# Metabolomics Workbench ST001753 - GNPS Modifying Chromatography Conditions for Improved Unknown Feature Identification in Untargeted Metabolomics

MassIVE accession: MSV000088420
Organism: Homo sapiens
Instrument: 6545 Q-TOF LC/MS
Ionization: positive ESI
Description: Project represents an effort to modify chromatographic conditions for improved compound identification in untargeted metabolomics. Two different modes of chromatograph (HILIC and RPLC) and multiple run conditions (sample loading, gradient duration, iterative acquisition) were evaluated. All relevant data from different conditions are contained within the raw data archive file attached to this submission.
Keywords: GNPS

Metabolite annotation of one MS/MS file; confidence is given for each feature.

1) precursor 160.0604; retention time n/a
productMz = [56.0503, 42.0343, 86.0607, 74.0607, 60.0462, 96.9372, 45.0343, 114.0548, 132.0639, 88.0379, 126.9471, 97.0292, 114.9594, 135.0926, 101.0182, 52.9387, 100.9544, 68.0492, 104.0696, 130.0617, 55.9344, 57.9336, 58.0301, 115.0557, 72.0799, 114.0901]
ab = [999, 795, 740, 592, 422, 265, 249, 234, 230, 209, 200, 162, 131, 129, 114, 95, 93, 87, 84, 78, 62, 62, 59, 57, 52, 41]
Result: C6H10NO4+; most likely C6H9NO4 as [M+H]+. No structure assigned. Confidence 0.93.
Assigned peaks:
m/z 42.0343 C2H4N+
m/z 45.0343 C2H5O+
m/z 56.0503 C3H6N+
m/z 68.0492 C4H6N+ (loss of C2H4O4)
m/z 72.0799 C4H10N+ (loss of C2O4)
m/z 74.0607 C3H8NO+ (loss of C3H2O3)
m/z 86.0607 C4H8NO+ (loss of C2H2O3)
m/z 97.0292 C5H5O2+ (loss of CH5NO2)
m/z 104.0696 C4H10NO2+ (loss of C2O2)
m/z 114.0548 C5H8NO2+ (loss of CH2O2)
Possible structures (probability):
2-(2-oxomorpholin-4-yl)acetic acid, O=C(O)CN1CCOC(=O)C1 as [M+H]+ 0.32
N-(2-hydroxyethyl)iminodiacetic acid, O=C(O)CN(CCO)CC(=O)O as [M+H-H2O]+ 0.23
4-(2-hydroxyethyl)morpholine-2,5-dione, O=C1CN(CCO)C(=O)CO1 as [M+H]+ 0.07
none of these 0.38

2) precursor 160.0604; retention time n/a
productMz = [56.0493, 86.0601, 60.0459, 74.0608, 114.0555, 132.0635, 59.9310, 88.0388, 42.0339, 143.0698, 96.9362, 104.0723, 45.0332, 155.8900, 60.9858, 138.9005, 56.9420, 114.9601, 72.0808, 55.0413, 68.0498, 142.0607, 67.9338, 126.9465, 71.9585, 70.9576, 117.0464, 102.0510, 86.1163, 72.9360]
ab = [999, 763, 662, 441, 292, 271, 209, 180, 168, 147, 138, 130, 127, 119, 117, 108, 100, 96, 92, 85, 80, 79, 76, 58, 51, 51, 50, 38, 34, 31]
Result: C6H10NO4+; most likely C6H9NO4 as [M+H]+. No structure assigned. Class: Carboxylic acids and derivatives. Confidence 0.92.
Assigned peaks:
m/z 42.0339 C2H4N+
m/z 45.0332 C2H5O+
m/z 56.0493 C3H6N+
m/z 68.0498 C4H6N+ (loss of C2H4O4)
m/z 72.0808 C4H10N+ (loss of C2O4)
m/z 74.0608 C3H8NO+ (loss of C3H2O3)
m/z 86.0601 C4H8NO+ (loss of C2H2O3)
m/z 88.0388 C3H6NO2+ (loss of C3H4O2)
m/z 114.0555 C5H8NO2+ (loss of CH2O2)
Possible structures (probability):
2-(2-oxomorpholin-4-yl)acetic acid, O=C(O)CN1CCOC(=O)C1 as [M+H]+ 0.32
N-(2-hydroxyethyl)iminodiacetic acid, O=C(O)CN(CCO)CC(=O)O as [M+H-H2O]+ 0.23
4-(2-hydroxyethyl)morpholine-2,5-dione, O=C1CN(CCO)C(=O)CO1 as [M+H]+ 0.07
none of these 0.38

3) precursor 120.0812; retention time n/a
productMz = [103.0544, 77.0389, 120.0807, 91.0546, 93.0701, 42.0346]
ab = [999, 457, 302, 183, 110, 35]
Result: Composition C8H10N+; not identified further. Confidence 1.00.
Assigned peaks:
m/z 77.0389 C6H5+ (loss of C2H5N)
m/z 91.0546 C7H7+ (loss of CH3N)
m/z 93.0701 C7H9+ (loss of HCN)
m/z 103.0544 C8H7+ (loss of NH3)
m/z 120.0807 C8H10N+ (precursor)

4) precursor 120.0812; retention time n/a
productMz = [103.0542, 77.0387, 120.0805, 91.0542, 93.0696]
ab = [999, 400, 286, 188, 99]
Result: Composition C8H10N+; not identified further. Confidence 1.00.
Assigned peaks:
m/z 77.0387 C6H5+ (loss of C2H5N)
m/z 91.0542 C7H7+ (loss of CH3N)
m/z 93.0696 C7H9+ (loss of HCN)
m/z 103.0542 C8H7+ (loss of NH3)
m/z 120.0805 C8H10N+ (precursor)

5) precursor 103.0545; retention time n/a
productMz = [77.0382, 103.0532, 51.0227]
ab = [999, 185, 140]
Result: Composition C8H7+; not identified further. Confidence 0.99.
Assigned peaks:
m/z 51.0227 C4H3+ (loss of C4H4)
m/z 77.0382 C6H5+ (loss of C2H2)
m/z 103.0532 C8H7+ (precursor)

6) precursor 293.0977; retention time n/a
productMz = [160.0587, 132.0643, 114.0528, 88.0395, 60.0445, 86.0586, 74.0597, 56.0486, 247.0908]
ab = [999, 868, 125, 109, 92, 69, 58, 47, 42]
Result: Level 2: EDTA | C10H16N2O8 | [M+H]+ | C(C(=O)O)N(CCN(CC(=O)O)CC(=O)O)CC(=O)O.
Assigned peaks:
m/z 56.0486 C3H6N+
m/z 60.0445 C2H6NO+
m/z 74.0597 C3H8NO+
m/z 88.0395 C3H6NO2+
m/z 132.0643 C5H10NO3+
m/z 247.0908 C9H15N2O6+ (loss of CH2O2)

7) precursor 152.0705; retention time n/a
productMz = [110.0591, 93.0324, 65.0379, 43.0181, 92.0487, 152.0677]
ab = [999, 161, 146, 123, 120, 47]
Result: C8H9NO2, seen as [M+H]+. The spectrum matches Acetaminophen, CC(=O)Nc1ccc(O)cc1 (MSI level 2). The isomer 2-Acetamidophenol (CC(=O)Nc1ccccc1O) fits about as well.
Assigned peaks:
m/z 43.0181 C2H3O+
m/z 65.0379 C5H5+ (loss of C3H5NO2)
m/z 92.0487 C6H6N+ (loss of C2H4O2)
m/z 93.0324 C6H5O+ (loss of C2H5NO)
m/z 110.0591 C6H8NO+ (loss of C2H2O)

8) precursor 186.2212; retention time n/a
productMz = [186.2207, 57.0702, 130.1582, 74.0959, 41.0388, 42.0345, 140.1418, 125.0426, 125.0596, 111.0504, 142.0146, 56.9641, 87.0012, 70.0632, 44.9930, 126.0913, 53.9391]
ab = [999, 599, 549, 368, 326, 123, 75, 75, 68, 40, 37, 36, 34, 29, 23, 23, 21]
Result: Composition C12H28N+; not identified further. Class: Organonitrogen compounds. Confidence 1.00.
Assigned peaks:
m/z 41.0388 C3H5+
m/z 57.0702 C4H9+
m/z 74.0959 C4H12N+
m/z 130.1582 C8H20N+ (loss of C4H8)
m/z 186.2207 C12H28N+ (precursor)

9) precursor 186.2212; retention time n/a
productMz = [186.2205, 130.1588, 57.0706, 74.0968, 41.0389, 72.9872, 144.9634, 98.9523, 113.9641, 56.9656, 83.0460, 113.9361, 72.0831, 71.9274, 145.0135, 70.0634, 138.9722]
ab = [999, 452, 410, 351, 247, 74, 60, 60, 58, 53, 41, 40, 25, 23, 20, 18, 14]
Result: Composition C12H28N+; not identified further. Confidence 1.00.
Assigned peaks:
m/z 41.0389 C3H5+
m/z 57.0706 C4H9+
m/z 74.0968 C4H12N+
m/z 130.1588 C8H20N+ (loss of C4H8)
m/z 186.2205 C12H28N+ (precursor)

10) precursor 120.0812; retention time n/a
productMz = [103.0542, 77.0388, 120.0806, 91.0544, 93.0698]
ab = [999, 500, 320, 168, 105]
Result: Composition C8H10N+; not identified further. Confidence 1.00.
Assigned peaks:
m/z 77.0388 C6H5+ (loss of C2H5N)
m/z 91.0544 C7H7+ (loss of CH3N)
m/z 93.0698 C7H9+ (loss of HCN)
m/z 103.0542 C8H7+ (loss of NH3)
m/z 120.0806 C8H10N+ (precursor)

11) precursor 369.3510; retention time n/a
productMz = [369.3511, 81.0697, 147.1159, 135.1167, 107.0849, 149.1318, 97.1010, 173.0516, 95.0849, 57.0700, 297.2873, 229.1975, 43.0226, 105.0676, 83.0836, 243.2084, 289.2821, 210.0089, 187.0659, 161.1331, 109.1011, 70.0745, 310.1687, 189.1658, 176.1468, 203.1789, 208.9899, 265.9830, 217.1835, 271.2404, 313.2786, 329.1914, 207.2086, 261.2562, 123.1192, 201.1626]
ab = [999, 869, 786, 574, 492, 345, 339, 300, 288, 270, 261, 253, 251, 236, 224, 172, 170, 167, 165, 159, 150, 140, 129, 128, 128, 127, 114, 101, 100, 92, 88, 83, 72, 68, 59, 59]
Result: Composition C27H45+; not identified further. Confidence 0.98.
Assigned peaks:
m/z 57.0700 C4H9+
m/z 81.0697 C6H9+
m/z 95.0849 C7H11+
m/z 97.1010 C7H13+
m/z 107.0849 C8H11+
m/z 109.1011 C8H13+
m/z 135.1167 C10H15+
m/z 147.1159 C11H15+
m/z 149.1318 C11H17+
m/z 161.1331 C12H17+
m/z 201.1626 C15H21+
m/z 203.1789 C15H23+
m/z 261.2562 C19H33+
m/z 271.2404 C20H31+ (loss of C7H14)
m/z 369.3511 C27H45+ (precursor)

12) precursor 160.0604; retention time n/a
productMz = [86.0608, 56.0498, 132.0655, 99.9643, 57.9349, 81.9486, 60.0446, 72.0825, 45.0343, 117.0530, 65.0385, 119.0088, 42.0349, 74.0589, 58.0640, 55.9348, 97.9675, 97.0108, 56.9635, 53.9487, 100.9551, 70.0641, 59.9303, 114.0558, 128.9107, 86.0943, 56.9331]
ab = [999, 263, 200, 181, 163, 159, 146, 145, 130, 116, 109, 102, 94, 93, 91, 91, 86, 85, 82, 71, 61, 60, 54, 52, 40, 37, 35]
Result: C6H10NO4+; most likely C6H9NO4 as [M+H]+. No structure assigned. Confidence 0.92.
Assigned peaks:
m/z 45.0343 C2H5O+
m/z 56.0498 C3H6N+
m/z 58.0640 C3H8N+
m/z 60.0446 C2H6NO+
m/z 65.0385 C5H5+ (loss of CH5NO4)
m/z 70.0641 C4H8N+ (loss of C2H2O4)
m/z 74.0589 C3H8NO+ (loss of C3H2O3)
m/z 86.0608 C4H8NO+ (loss of C2H2O3)
m/z 132.0655 C5H10NO3+ (loss of CO)
Possible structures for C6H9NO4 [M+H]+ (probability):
2-(2-oxomorpholin-4-yl)acetic acid, O=C(O)CN1CCOC(=O)C1 0.14
none of these 0.86

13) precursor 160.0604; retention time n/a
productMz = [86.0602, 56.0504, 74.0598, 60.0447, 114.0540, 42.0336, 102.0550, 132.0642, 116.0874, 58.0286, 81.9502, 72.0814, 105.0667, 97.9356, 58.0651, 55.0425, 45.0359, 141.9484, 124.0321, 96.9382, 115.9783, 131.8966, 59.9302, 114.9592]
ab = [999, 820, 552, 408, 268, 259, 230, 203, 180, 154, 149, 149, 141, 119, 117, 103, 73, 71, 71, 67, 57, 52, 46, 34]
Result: C6H10NO4+; most likely C6H9NO4 as [M+H]+. No structure assigned. Confidence 0.93.
Assigned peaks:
m/z 42.0336 C2H4N+
m/z 58.0286 C2H4NO+
m/z 58.0651 C3H8N+
m/z 60.0447 C2H6NO+
m/z 72.0814 C4H10N+ (loss of C2O4)
m/z 74.0598 C3H8NO+ (loss of C3H2O3)
m/z 86.0602 C4H8NO+ (loss of C2H2O3)
m/z 102.0550 C4H8NO2+ (loss of C2H2O2)
m/z 114.0540 C5H8NO2+ (loss of CH2O2)
m/z 132.0642 C5H10NO3+ (loss of CO)
Possible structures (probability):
2-(2-oxomorpholin-4-yl)acetic acid, O=C(O)CN1CCOC(=O)C1 as [M+H]+ 0.32
N-(2-hydroxyethyl)iminodiacetic acid, O=C(O)CN(CCO)CC(=O)O as [M+H-H2O]+ 0.23
4-(2-hydroxyethyl)morpholine-2,5-dione, O=C1CN(CCO)C(=O)CO1 as [M+H]+ 0.07
none of these 0.38

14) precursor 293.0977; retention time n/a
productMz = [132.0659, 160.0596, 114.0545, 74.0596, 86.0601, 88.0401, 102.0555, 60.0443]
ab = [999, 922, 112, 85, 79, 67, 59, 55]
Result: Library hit: EDTA; C10H16N2O8; [M+H]+; O=C(O)CN(CCN(CC(=O)O)CC(=O)O)CC(=O)O.
Assigned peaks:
m/z 60.0443 C2H6NO+
m/z 74.0596 C3H8NO+
m/z 86.0601 C4H8NO+
m/z 88.0401 C3H6NO2+
m/z 102.0555 C4H8NO2+
m/z 114.0545 C5H8NO2+
m/z 132.0659 C5H10NO3+
m/z 160.0596 C6H10NO4+ (piece *CCN(CC(=O)O)CC(=O)O)

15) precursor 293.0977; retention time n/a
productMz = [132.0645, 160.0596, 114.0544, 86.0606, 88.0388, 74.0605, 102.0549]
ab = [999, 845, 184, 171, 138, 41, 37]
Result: C10H16N2O8, seen as [M+H]+. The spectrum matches EDTA, O=C(O)CN(CCN(CC(=O)O)CC(=O)O)CC(=O)O (MSI level 2).
Assigned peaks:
m/z 74.0605 C3H8NO+
m/z 86.0606 C4H8NO+
m/z 88.0388 C3H6NO2+
m/z 102.0549 C4H8NO2+
m/z 114.0544 C5H8NO2+
m/z 132.0645 C5H10NO3+
m/z 160.0596 C6H10NO4+ (piece *CCN(CC(=O)O)CC(=O)O)

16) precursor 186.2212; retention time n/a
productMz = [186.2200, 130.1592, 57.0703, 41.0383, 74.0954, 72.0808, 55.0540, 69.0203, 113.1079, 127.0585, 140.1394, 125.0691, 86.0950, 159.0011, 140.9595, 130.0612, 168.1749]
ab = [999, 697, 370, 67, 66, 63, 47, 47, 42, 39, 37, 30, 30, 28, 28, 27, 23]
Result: Composition C12H28N+; not identified further. Confidence 1.00.
Assigned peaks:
m/z 41.0383 C3H5+
m/z 55.0540 C4H7+
m/z 57.0703 C4H9+
m/z 72.0808 C4H10N+
m/z 74.0954 C4H12N+
m/z 130.1592 C8H20N+ (loss of C4H8)
m/z 186.2200 C12H28N+ (precursor)

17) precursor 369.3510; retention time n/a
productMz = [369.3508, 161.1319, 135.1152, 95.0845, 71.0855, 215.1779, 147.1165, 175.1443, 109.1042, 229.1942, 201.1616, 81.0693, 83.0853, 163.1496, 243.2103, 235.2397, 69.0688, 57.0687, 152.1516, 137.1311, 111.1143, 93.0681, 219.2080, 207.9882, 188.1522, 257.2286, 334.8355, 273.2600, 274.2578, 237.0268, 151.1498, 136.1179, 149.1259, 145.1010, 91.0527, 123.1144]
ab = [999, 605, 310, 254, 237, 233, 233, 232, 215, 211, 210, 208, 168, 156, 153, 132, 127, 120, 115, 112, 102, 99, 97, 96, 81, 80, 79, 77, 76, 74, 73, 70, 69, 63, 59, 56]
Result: Composition C27H45+; not identified further. Confidence 1.00.
Assigned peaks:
m/z 57.0687 C4H9+
m/z 69.0688 C5H9+
m/z 71.0855 C5H11+
m/z 81.0693 C6H9+
m/z 83.0853 C6H11+
m/z 95.0845 C7H11+
m/z 137.1311 C10H17+
m/z 145.1010 C11H13+
m/z 147.1165 C11H15+
m/z 161.1319 C12H17+
m/z 215.1779 C16H23+
m/z 229.1942 C17H25+
m/z 243.2103 C18H27+
m/z 369.3508 C27H45+ (precursor)
Possible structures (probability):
Cholesterol, CC(C)CCCC(C)C1CCC2C3CC=C4CC(O)CCC4(C)C3CCC12C as [M+H-H2O]+ 0.19
CC(C)CCCC(C)C1CCC2C3CCC4CC(O)CC(O)C4(C)C3CCC12C as [M+H-2H2O]+ 0.07
5-beta-cholestan-3-beta,6-beta-diol, CC(C)CCCC(C)C1CCC2C3CC(O)C4CC(O)CCC4(C)C3CCC12C as [M+H-2H2O]+ 0.06
CC(C)CCCC(C)C1CCC2C3CC(O)C4=CCCCC4(C)C3CCC12C as [M+H-H2O]+ 0.06
CC(C)CCCC(C)C1CCC2C3CC(O)C45CC4CCC5(C)C3CCC12C as [M+H-H2O]+ 0.05
none of these 0.57

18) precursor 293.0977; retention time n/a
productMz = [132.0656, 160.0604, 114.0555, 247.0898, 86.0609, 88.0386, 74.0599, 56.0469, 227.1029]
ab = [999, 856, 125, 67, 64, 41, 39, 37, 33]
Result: Level 2: EDTA | C10H16N2O8 | [M+H]+ | O=C(O)CN(CCN(CC(=O)O)CC(=O)O)CC(=O)O.
Assigned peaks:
m/z 74.0599 C3H8NO+
m/z 88.0386 C3H6NO2+
m/z 114.0555 C5H8NO2+
m/z 132.0656 C5H10NO3+
m/z 160.0604 C6H10NO4+ (piece *CCN(CC(=O)O)CC(=O)O)
